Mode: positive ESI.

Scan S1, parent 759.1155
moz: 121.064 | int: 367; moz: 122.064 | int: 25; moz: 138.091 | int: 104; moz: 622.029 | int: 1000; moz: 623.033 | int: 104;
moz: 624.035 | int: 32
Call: Ion C25H24FN8O19+; neutral C25H23FN8O19, RDBE 18; structure open. Observed at 0.4 min.

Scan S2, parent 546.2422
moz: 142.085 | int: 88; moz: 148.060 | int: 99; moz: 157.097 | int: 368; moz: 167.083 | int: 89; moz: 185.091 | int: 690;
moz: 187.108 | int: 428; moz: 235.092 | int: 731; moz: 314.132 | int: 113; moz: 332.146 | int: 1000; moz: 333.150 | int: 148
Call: Fragments: 332.146 C13H22N3O7+, 235.092 C8H15N2O6+, 187.108 C8H15N2O3+, 157.097 C7H13N2O2+, 148.060 C5H10NO4+. Likely formula C22H35N5O11 ([M+H]+, ion C22H36N5O11+). Likely class: Polypeptides. (p = 0.98). Observed at 0.8 min.
Chance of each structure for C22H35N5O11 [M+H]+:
  CC(C)C(NC(=O)C(N)CC(=O)O)C(=O)N1CCCC1C(=O)NC(CO)C(=O)NC(CCC(=O)O)C(=O)O (in silico), p=0.22
  other, p=0.78

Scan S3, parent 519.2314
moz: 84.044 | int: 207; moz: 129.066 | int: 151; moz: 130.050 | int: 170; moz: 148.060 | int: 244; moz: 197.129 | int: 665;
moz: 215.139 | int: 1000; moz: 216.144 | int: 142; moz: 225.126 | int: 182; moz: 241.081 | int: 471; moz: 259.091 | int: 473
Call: Fragment formulas: 241.081 C10H13N2O5+, 215.139 C10H19N2O3+, 197.129 C10H17N2O2+, 148.060 C5H10NO4+. The ion is C21H35N4O11+. Likely class: Polypeptides. (p = 1.00). Observed at 1.1 min.

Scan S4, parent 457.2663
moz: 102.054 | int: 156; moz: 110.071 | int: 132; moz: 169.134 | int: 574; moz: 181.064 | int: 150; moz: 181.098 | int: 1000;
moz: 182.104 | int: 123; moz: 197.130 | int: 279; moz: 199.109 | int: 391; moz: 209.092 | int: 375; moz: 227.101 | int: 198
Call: Likely formula C21H36N4O7 ([M+H]+, ion C21H37N4O7+). Likely class: Polypeptides. (p = 0.93). Observed at 3.0 min.
Chance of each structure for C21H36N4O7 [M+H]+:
  CC(C)CC(NC(=O)C(NC(=O)C1CCCN1C(=O)C(N)CCC(=O)O)C(C)C)C(=O)O (in silico), p=0.07
  CCC(C)C(NC(=O)C(NC(=O)C1CCCN1C(=O)C(N)CCC(=O)O)C(C)C)C(=O)O (in silico), p=0.04
  other, p=0.89

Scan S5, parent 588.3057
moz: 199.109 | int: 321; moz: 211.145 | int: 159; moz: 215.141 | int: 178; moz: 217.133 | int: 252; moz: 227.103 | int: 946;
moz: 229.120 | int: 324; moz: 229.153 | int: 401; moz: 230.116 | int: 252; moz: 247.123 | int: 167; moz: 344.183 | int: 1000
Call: Main product ions: 227.103 C10H15N2O4+, 199.109 C9H15N2O3+. Likely formula C29H41N5O8 ([M+H]+, ion C29H42N5O8+). Likely class: Polypeptides. (p = 0.91). Observed at 3.6 min.
Chance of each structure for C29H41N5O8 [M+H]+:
  CC(C)C(NC(=O)C(CCC(=O)O)NC(=O)C1CCCN1C(=O)C(Cc1ccccc1)NC(=O)C1CCCN1)C(=O)O (in silico), p=0.18
  CC(C)C(NC(=O)C(CCC(=O)O)NC(=O)C1CCCN1C(=O)C1CCCN1C(=O)C(N)Cc1ccccc1)C(=O)O (in silico), p=0.03
  other, p=0.79

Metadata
Instrument: maXis
This injection: treatment: Cholic acid; time: 24 h; setting: bioreactor
Study: Bile Acid Bioreactor Samples
Tags: Bile Acids
